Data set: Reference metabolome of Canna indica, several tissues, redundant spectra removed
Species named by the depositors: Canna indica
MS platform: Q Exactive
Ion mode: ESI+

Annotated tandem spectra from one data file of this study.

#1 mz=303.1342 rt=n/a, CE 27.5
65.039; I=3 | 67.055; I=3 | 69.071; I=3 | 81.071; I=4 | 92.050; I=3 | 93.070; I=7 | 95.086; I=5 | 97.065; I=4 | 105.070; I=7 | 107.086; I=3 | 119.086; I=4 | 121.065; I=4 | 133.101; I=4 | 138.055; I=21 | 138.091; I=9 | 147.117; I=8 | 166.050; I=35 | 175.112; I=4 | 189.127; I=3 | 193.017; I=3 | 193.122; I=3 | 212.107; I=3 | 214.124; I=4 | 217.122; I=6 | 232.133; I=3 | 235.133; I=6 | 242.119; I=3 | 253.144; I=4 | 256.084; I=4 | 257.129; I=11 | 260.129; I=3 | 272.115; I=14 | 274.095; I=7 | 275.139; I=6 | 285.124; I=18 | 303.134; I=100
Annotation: C16H19N2O4+; most likely C16H18N2O4 as [M+H]+. No structure assigned.
Peak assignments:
  303.134: precursor
  285.124: C16H17N2O3+
  274.095: C14H14N2O4+•
  260.129: C15H18NO3+
  257.129: C15H17N2O2+
  242.119: C15H16NO2+
  235.133: C14H19O3+
  217.122: C14H17O2+
  214.124: C14H16NO+
  212.107: C14H14NO+
  193.122: C12H17O2+
  189.127: C13H17O+
  175.112: C12H15O+
  166.050: C8H8NO3+
  147.117: C11H15+
  138.091: C8H12NO+
  138.055: C7H8NO2+
  133.101: C10H13+
  121.065: C8H9O+
  119.086: C9H11+
  107.086: C8H11+
  105.070: C8H9+
  97.065: C6H9O+
  95.086: C7H11+
  93.070: C7H9+
  92.050: C6H6N+
  81.071: C6H9+
  69.071: C5H9+
  67.055: C5H7+
  65.039: C5H5+

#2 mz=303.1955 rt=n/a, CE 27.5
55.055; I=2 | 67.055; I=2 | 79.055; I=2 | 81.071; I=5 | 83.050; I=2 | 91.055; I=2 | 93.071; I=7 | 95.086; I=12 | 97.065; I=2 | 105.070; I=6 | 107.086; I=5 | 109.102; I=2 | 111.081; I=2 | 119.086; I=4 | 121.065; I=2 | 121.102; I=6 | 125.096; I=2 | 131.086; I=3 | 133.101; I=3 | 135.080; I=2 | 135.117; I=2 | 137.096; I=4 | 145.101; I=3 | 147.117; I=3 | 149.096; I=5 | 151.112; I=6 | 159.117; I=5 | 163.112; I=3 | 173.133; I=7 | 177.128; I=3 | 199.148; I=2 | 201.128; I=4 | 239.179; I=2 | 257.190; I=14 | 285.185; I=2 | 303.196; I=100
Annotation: C19H27O3+; most likely C19H26O3 as [M+H]+. No structure assigned.
Possible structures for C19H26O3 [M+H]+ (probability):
  CC1(C(=O)O)CCCC2(C)C3=CCC4CC3(CCC12)CC4=O (11%)
  Allethrin, C=CCC1=C(C)C(OC(=O)C2C(C=C(C)C)C2(C)C)CC1=O (6%)
  not listed (83%)
Peak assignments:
  303.196: precursor
  285.185: C19H25O2+
  257.190: C18H25O+
  239.179: C18H23+
  201.128: C14H17O+
  199.148: C15H19+
  177.128: C12H17O+
  173.133: C13H17+
  163.112: C11H15O+
  159.117: C12H15+
  151.112: C10H15O+
  149.096: C10H13O+
  147.117: C11H15+
  145.101: C11H13+
  137.096: C9H13O+
  135.117: C10H15+
  135.080: C9H11O+
  133.101: C10H13+
  131.086: C10H11+
  125.096: C8H13O+
  121.102: C9H13+
  121.065: C8H9O+
  119.086: C9H11+
  111.081: C7H11O+
  109.102: C8H13+
  107.086: C8H11+
  105.070: C8H9+
  97.065: C6H9O+
  95.086: C7H11+
  93.071: C7H9+
  91.055: C7H7+
  83.050: C5H7O+
  81.071: C6H9+
  79.055: C6H7+
  67.055: C5H7+
  55.055: C4H7+

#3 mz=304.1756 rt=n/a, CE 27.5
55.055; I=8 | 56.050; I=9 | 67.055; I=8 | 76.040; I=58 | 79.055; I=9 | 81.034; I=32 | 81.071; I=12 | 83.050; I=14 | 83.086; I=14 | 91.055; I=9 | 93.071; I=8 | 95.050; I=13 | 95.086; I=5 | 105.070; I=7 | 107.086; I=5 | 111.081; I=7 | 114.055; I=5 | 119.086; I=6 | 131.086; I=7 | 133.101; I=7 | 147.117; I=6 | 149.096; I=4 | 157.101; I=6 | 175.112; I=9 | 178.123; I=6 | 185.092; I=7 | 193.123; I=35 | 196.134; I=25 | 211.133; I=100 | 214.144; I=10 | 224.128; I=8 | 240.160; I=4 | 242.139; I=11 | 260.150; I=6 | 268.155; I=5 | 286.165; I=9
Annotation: C14H26NO6+; most likely C14H25NO6 as [M+H]+. No structure assigned. Likely class: Carboxylic acids and derivatives.
Peak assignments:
  268.155: C14H22NO4+
  260.150: C12H22NO5+
  242.139: C12H20NO4+
  240.160: C13H22NO3+
  224.128: C12H18NO3+
  214.144: C11H20NO3+
  211.133: C12H19O3+
  196.134: C11H18NO2+
  193.123: C12H17O2+
  178.123: C11H16NO+
  175.112: C12H15O+
  157.101: C12H13+
  149.096: C10H13O+
  147.117: C11H15+
  133.101: C10H13+
  131.086: C10H11+
  119.086: C9H11+
  114.055: C5H8NO2+
  111.081: C7H11O+
  107.086: C8H11+
  105.070: C8H9+
  95.086: C7H11+
  95.050: C6H7O+
  93.071: C7H9+
  91.055: C7H7+
  83.086: C6H11+
  83.050: C5H7O+
  81.071: C6H9+
  81.034: C5H5O+
  79.055: C6H7+
  76.040: C2H6NO2+
  67.055: C5H7+
  56.050: C3H6N+
  55.055: C4H7+

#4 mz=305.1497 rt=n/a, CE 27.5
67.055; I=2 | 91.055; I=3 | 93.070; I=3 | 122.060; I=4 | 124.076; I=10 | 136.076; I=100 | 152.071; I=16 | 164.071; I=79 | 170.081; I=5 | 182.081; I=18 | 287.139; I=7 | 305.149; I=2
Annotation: The ion is C16H21N2O4+. Likely class: Pyridines and derivatives.
Peak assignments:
  305.149: precursor
  182.081: C9H12NO3+
  170.081: C8H12NO3+
  164.071: C9H10NO2+
  152.071: C8H10NO2+
  136.076: C8H10NO+
  124.076: C7H10NO+
  122.060: C7H8NO+

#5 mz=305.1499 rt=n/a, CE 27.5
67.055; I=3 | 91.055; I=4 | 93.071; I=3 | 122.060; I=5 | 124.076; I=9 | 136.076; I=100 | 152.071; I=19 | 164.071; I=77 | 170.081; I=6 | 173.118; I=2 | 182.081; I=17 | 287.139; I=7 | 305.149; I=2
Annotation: The ion is C16H21N2O4+. Likely class: Pyridines and derivatives.
Peak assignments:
  305.149: precursor
  182.081: C9H12NO3+
  170.081: C8H12NO3+
  164.071: C9H10NO2+
  152.071: C8H10NO2+
  136.076: C8H10NO+
  124.076: C7H10NO+
  122.060: C7H8NO+

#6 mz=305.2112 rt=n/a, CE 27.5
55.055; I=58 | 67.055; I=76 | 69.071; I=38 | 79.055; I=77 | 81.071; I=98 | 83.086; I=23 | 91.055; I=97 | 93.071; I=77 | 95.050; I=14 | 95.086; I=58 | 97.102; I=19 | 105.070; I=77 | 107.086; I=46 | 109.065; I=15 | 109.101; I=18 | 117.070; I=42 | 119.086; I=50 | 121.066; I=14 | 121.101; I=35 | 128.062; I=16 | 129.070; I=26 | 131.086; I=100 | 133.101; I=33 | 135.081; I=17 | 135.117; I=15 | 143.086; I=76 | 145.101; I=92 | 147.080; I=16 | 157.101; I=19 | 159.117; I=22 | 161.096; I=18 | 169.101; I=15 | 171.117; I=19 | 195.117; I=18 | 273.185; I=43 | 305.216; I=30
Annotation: The ion is C19H29O3+.
Peak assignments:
  305.216: precursor
  273.185: C18H25O2+
  171.117: C13H15+
  161.096: C11H13O+
  159.117: C12H15+
  157.101: C12H13+
  147.080: C10H11O+
  145.101: C11H13+
  143.086: C11H11+
  135.117: C10H15+
  135.081: C9H11O+
  133.101: C10H13+
  131.086: C10H11+
  129.070: C10H9+
  128.062: C10H8+•
  121.101: C9H13+
  121.066: C8H9O+
  119.086: C9H11+
  117.070: C9H9+
  109.101: C8H13+
  109.065: C7H9O+
  107.086: C8H11+
  105.070: C8H9+
  97.102: C7H13+
  95.086: C7H11+
  95.050: C6H7O+
  93.071: C7H9+
  91.055: C7H7+
  83.086: C6H11+
  81.071: C6H9+
  79.055: C6H7+
  69.071: C5H9+
  67.055: C5H7+
  55.055: C4H7+

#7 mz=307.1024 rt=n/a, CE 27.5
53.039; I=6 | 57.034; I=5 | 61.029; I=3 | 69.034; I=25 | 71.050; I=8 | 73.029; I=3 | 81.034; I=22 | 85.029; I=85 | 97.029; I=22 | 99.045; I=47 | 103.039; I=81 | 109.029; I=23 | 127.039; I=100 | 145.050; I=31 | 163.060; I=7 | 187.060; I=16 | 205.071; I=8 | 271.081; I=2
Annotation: The ion is C12H19O9+.
Peak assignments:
  205.071: C8H13O6+
  187.060: C8H11O5+
  163.060: C6H11O5+
  145.050: C6H9O4+
  127.039: C6H7O3+
  109.029: C6H5O2+
  103.039: C4H7O3+
  99.045: C5H7O2+
  97.029: C5H5O2+
  85.029: C4H5O2+
  81.034: C5H5O+
  71.050: C4H7O+
  69.034: C4H5O+
  57.034: C3H5O+
  53.039: C4H5+

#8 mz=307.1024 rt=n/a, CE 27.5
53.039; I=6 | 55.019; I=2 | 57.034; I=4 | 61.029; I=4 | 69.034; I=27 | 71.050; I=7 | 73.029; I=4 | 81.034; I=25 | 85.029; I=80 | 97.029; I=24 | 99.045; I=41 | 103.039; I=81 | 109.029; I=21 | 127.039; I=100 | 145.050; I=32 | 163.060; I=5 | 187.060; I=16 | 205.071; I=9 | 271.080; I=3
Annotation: The ion is C12H19O9+.
Peak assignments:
  205.071: C8H13O6+
  187.060: C8H11O5+
  163.060: C6H11O5+
  145.050: C6H9O4+
  127.039: C6H7O3+
  109.029: C6H5O2+
  103.039: C4H7O3+
  99.045: C5H7O2+
  97.029: C5H5O2+
  85.029: C4H5O2+
  81.034: C5H5O+
  71.050: C4H7O+
  69.034: C4H5O+
  53.039: C4H5+

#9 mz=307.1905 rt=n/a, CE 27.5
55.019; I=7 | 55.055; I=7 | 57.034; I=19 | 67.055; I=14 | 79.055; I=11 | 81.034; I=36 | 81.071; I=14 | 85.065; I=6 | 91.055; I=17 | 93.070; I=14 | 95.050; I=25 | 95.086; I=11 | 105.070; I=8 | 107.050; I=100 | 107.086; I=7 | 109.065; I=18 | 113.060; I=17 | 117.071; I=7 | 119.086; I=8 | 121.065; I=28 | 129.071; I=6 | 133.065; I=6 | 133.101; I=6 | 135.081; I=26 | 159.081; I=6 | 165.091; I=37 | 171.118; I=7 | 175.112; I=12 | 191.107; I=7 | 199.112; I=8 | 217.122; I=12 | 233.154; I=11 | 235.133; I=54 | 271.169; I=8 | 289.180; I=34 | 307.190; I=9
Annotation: The ion is C18H27O4+.
Peak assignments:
  307.190: precursor
  271.169: C18H23O2+
  235.133: C14H19O3+
  233.154: C15H21O2+
  191.107: C12H15O2+
  175.112: C12H15O+
  171.118: C13H15+
  165.091: C10H13O2+
  159.081: C11H11O+
  135.081: C9H11O+
  133.101: C10H13+
  133.065: C9H9O+
  129.071: C10H9+
  121.065: C8H9O+
  119.086: C9H11+
  117.071: C9H9+
  113.060: C6H9O2+
  109.065: C7H9O+
  107.086: C8H11+
  107.050: C7H7O+
  105.070: C8H9+
  95.086: C7H11+
  95.050: C6H7O+
  93.070: C7H9+
  91.055: C7H7+
  85.065: C5H9O+
  81.071: C6H9+
  81.034: C5H5O+
  79.055: C6H7+
  67.055: C5H7+
  57.034: C3H5O+
  55.055: C4H7+
  55.019: C3H3O+

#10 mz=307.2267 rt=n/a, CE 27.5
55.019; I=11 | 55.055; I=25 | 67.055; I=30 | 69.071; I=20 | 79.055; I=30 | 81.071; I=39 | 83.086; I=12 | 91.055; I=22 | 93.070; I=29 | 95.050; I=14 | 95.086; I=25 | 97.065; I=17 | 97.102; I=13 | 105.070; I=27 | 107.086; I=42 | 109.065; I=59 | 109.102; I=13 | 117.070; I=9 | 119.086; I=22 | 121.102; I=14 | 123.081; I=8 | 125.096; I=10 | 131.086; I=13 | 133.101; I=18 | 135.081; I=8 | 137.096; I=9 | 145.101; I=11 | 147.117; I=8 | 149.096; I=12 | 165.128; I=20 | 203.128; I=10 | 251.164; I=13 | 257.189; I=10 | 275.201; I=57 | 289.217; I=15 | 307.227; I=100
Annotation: The ion is C19H31O3+.
Possible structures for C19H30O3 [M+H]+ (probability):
  CCC=CCC1C(=O)C=CC1CCCCCCCC(=O)OC (10%)
  not listed (90%)
Peak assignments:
  307.227: precursor
  289.217: C19H29O2+
  275.201: C18H27O2+
  251.164: C15H23O3+
  165.128: C11H17O+
  149.096: C10H13O+
  147.117: C11H15+
  145.101: C11H13+
  137.096: C9H13O+
  135.081: C9H11O+
  133.101: C10H13+
  131.086: C10H11+
  125.096: C8H13O+
  123.081: C8H11O+
  121.102: C9H13+
  119.086: C9H11+
  117.070: C9H9+
  109.102: C8H13+
  109.065: C7H9O+
  107.086: C8H11+
  105.070: C8H9+
  97.102: C7H13+
  97.065: C6H9O+
  95.086: C7H11+
  95.050: C6H7O+
  93.070: C7H9+
  91.055: C7H7+
  83.086: C6H11+
  81.071: C6H9+
  79.055: C6H7+
  69.071: C5H9+
  67.055: C5H7+
  55.055: C4H7+
  55.019: C3H3O+

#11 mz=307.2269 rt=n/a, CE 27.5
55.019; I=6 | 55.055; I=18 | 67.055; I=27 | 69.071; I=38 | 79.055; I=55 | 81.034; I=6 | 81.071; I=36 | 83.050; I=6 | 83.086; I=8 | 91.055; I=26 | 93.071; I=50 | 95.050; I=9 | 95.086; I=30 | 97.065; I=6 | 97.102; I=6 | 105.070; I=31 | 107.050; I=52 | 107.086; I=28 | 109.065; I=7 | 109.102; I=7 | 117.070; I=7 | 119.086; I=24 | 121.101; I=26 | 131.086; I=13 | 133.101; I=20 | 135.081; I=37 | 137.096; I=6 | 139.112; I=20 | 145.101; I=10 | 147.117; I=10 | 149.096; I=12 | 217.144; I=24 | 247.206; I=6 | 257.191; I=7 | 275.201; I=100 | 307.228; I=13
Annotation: The ion is C19H31O3+.
Possible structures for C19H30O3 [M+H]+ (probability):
  CCC=CCC1C(=O)C=CC1CCCCCCCC(=O)OC (10%)
  not listed (90%)
Peak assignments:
  307.228: precursor
  275.201: C18H27O2+
  257.191: C18H25O+
  247.206: C17H27O+
  149.096: C10H13O+
  147.117: C11H15+
  145.101: C11H13+
  139.112: C9H15O+
  137.096: C9H13O+
  135.081: C9H11O+
  133.101: C10H13+
  131.086: C10H11+
  121.101: C9H13+
  119.086: C9H11+
  117.070: C9H9+
  109.102: C8H13+
  109.065: C7H9O+
  107.086: C8H11+
  107.050: C7H7O+
  105.070: C8H9+
  97.102: C7H13+
  97.065: C6H9O+
  95.086: C7H11+
  95.050: C6H7O+
  93.071: C7H9+
  91.055: C7H7+
  83.086: C6H11+
  83.050: C5H7O+
  81.071: C6H9+
  81.034: C5H5O+
  79.055: C6H7+
  69.071: C5H9+
  67.055: C5H7+
  55.055: C4H7+
  55.019: C3H3O+

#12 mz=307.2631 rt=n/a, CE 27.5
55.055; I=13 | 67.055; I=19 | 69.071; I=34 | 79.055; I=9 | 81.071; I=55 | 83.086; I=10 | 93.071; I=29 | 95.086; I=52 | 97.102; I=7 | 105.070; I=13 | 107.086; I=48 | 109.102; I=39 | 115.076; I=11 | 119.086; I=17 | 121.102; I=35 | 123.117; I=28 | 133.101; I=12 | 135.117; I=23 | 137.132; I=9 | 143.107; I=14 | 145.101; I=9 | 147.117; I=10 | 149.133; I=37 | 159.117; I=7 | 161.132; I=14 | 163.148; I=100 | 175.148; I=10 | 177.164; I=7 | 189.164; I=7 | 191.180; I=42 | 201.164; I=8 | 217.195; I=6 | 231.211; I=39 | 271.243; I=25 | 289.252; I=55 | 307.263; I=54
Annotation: The ion is C20H35O2+.
Peak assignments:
  307.263: precursor
  271.243: C20H31+
  231.211: C17H27+
  217.195: C16H25+
  191.180: C14H23+
  189.164: C14H21+
  177.164: C13H21+
  175.148: C13H19+
  163.148: C12H19+
  161.132: C12H17+
  159.117: C12H15+
  149.133: C11H17+
  147.117: C11H15+
  145.101: C11H13+
  143.107: C8H15O2+
  137.132: C10H17+
  135.117: C10H15+
  133.101: C10H13+
  123.117: C9H15+
  121.102: C9H13+
  119.086: C9H11+
  115.076: C6H11O2+
  109.102: C8H13+
  107.086: C8H11+
  105.070: C8H9+
  97.102: C7H13+
  95.086: C7H11+
  93.071: C7H9+
  83.086: C6H11+
  81.071: C6H9+
  79.055: C6H7+
  69.071: C5H9+
  67.055: C5H7+
  55.055: C4H7+

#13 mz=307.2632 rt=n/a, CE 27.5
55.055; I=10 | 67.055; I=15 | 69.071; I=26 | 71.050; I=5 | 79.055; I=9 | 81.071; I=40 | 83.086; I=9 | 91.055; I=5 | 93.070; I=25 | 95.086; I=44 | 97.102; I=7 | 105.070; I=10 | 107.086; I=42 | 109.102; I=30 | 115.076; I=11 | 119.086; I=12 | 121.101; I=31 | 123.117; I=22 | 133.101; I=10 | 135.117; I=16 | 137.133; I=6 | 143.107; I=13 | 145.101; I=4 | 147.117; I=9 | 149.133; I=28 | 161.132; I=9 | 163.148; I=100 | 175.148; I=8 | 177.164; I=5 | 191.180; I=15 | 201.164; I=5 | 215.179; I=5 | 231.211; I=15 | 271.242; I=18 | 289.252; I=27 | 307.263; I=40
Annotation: The ion is C20H35O2+.
Peak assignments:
  307.263: precursor
  271.242: C20H31+
  231.211: C17H27+
  191.180: C14H23+
  177.164: C13H21+
  175.148: C13H19+
  163.148: C12H19+
  161.132: C12H17+
  149.133: C11H17+
  147.117: C11H15+
  145.101: C11H13+
  143.107: C8H15O2+
  137.133: C10H17+
  135.117: C10H15+
  133.101: C10H13+
  123.117: C9H15+
  121.101: C9H13+
  119.086: C9H11+
  115.076: C6H11O2+
  109.102: C8H13+
  107.086: C8H11+
  105.070: C8H9+
  97.102: C7H13+
  95.086: C7H11+
  93.070: C7H9+
  91.055: C7H7+
  83.086: C6H11+
  81.071: C6H9+
  79.055: C6H7+
  71.050: C4H7O+
  69.071: C5H9+
  67.055: C5H7+
  55.055: C4H7+

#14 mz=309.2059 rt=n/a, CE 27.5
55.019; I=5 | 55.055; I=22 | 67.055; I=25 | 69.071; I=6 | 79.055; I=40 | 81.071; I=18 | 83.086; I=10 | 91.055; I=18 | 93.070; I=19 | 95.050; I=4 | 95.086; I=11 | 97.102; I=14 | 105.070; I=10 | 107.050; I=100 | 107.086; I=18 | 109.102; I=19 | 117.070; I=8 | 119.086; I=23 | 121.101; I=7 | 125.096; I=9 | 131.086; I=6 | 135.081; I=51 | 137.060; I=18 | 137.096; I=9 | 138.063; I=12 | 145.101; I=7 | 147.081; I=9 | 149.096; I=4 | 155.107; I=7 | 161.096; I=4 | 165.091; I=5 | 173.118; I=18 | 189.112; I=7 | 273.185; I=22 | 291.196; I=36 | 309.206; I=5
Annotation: The ion is C18H29O4+.
Peak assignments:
  309.206: precursor
  291.196: C18H27O3+
  273.185: C18H25O2+
  189.112: C9H17O4+
  173.118: C9H17O3+
  165.091: C10H13O2+
  155.107: C9H15O2+
  147.081: C10H11O+
  145.101: C11H13+
  137.096: C9H13O+
  137.060: C8H9O2+
  135.081: C9H11O+
  131.086: C10H11+
  125.096: C8H13O+
  121.101: C9H13+
  119.086: C9H11+
  117.070: C9H9+
  109.102: C8H13+
  107.086: C8H11+
  107.050: C7H7O+
  105.070: C8H9+
  97.102: C7H13+
  95.086: C7H11+
  95.050: C6H7O+
  93.070: C7H9+
  91.055: C7H7+
  83.086: C6H11+
  81.071: C6H9+
  79.055: C6H7+
  69.071: C5H9+
  67.055: C5H7+
  55.055: C4H7+
  55.019: C3H3O+

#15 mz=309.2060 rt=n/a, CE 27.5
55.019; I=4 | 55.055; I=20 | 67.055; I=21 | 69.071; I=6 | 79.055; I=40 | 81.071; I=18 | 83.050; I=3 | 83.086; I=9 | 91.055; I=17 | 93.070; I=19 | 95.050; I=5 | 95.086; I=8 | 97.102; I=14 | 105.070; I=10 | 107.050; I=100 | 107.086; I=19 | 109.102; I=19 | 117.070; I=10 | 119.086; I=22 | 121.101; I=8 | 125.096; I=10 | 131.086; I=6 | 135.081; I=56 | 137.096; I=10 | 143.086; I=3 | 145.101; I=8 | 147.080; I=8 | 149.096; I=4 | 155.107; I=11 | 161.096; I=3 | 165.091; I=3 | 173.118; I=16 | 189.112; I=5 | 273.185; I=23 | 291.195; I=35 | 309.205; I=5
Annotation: The ion is C18H29O4+.
Peak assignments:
  309.205: precursor
  273.185: C18H25O2+
  189.112: C9H17O4+
  173.118: C9H17O3+
  155.107: C9H15O2+
  149.096: C10H13O+
  147.080: C10H11O+
  145.101: C11H13+
  137.096: C9H13O+
  135.081: C9H11O+
  131.086: C10H11+
  125.096: C8H13O+
  121.101: C9H13+
  119.086: C9H11+
  117.070: C9H9+
  109.102: C8H13+
  107.086: C8H11+
  107.050: C7H7O+
  105.070: C8H9+
  97.102: C7H13+
  95.086: C7H11+
  95.050: C6H7O+
  93.070: C7H9+
  91.055: C7H7+
  83.086: C6H11+
  81.071: C6H9+
  79.055: C6H7+
  69.071: C5H9+
  67.055: C5H7+
  55.055: C4H7+
  55.019: C3H3O+

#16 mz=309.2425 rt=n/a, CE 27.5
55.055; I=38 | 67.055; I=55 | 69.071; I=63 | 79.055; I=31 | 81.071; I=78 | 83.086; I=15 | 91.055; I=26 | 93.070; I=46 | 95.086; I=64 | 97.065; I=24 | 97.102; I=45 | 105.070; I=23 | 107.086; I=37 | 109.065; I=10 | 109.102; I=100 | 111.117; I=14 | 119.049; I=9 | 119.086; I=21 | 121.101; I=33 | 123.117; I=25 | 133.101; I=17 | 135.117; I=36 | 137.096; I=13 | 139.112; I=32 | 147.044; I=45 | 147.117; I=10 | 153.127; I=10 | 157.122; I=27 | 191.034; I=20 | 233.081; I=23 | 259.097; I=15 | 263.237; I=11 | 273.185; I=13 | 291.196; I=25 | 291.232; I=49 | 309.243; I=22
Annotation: The ion is C19H33O3+.
Peak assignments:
  309.243: precursor
  157.122: C9H17O2+
  153.127: C10H17O+
  147.117: C11H15+
  139.112: C9H15O+
  137.096: C9H13O+
  135.117: C10H15+
  133.101: C10H13+
  123.117: C9H15+
  121.101: C9H13+
  119.086: C9H11+
  119.049: C8H7O+
  111.117: C8H15+
  109.102: C8H13+
  109.065: C7H9O+
  107.086: C8H11+
  105.070: C8H9+
  97.102: C7H13+
  97.065: C6H9O+
  95.086: C7H11+
  93.070: C7H9+
  91.055: C7H7+
  83.086: C6H11+
  81.071: C6H9+
  79.055: C6H7+
  69.071: C5H9+
  67.055: C5H7+
  55.055: C4H7+

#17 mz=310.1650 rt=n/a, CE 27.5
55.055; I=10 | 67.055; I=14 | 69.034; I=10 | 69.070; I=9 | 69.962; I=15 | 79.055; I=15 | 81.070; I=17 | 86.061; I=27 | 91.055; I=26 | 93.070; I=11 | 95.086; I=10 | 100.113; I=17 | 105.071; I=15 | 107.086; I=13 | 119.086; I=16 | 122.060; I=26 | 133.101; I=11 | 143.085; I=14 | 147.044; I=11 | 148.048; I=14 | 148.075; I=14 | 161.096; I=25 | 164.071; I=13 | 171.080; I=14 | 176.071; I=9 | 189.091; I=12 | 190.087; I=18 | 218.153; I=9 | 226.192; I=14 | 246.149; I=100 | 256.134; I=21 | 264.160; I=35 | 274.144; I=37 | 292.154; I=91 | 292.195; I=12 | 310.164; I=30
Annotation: The ion is C16H24NO5+.
Peak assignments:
  310.164: precursor
  292.154: C16H22NO4+
  264.160: C15H22NO3+
  256.134: C16H18NO2+
  246.149: C15H20NO2+
  190.087: C11H12NO2+
  189.091: C12H13O2+
  176.071: C10H10NO2+
  164.071: C9H10NO2+
  161.096: C11H13O+
  147.044: C9H7O2+
  143.085: C11H11+
  133.101: C10H13+
  122.060: C7H8NO+
  119.086: C9H11+
  107.086: C8H11+
  105.071: C8H9+
  100.113: C6H14N+
  95.086: C7H11+
  93.070: C7H9+
  91.055: C7H7+
  86.061: C4H8NO+
  81.070: C6H9+
  79.055: C6H7+
  69.070: C5H9+
  69.034: C4H5O+
  67.055: C5H7+
  55.055: C4H7+

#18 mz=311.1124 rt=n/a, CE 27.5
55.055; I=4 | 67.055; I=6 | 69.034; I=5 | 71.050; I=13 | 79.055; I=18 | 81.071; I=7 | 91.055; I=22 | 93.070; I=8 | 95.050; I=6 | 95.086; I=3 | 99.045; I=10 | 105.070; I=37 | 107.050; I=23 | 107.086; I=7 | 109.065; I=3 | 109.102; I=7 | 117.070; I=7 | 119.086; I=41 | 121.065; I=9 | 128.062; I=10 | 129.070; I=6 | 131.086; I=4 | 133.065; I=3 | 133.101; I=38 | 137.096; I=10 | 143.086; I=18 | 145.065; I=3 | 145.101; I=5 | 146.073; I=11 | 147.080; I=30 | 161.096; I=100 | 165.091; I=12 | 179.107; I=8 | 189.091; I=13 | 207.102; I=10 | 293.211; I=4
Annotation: Best formula C15H18O7 as [M+H]+; not identified further.
Peak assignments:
  207.102: C12H15O3+
  189.091: C12H13O2+
  179.107: C11H15O2+
  165.091: C10H13O2+
  161.096: C11H13O+
  147.080: C10H11O+
  146.073: C10H10O+•
  145.101: C11H13+
  143.086: C11H11+
  137.096: C9H13O+
  133.101: C10H13+
  129.070: C10H9+
  128.062: C10H8+•
  121.065: C8H9O+
  119.086: C9H11+
  117.070: C9H9+
  109.102: C8H13+
  107.086: C8H11+
  107.050: C7H7O+
  105.070: C8H9+
  99.045: C5H7O2+
  95.050: C6H7O+
  93.070: C7H9+
  91.055: C7H7+
  81.071: C6H9+
  79.055: C6H7+
  71.050: C4H7O+
  69.034: C4H5O+
  67.055: C5H7+
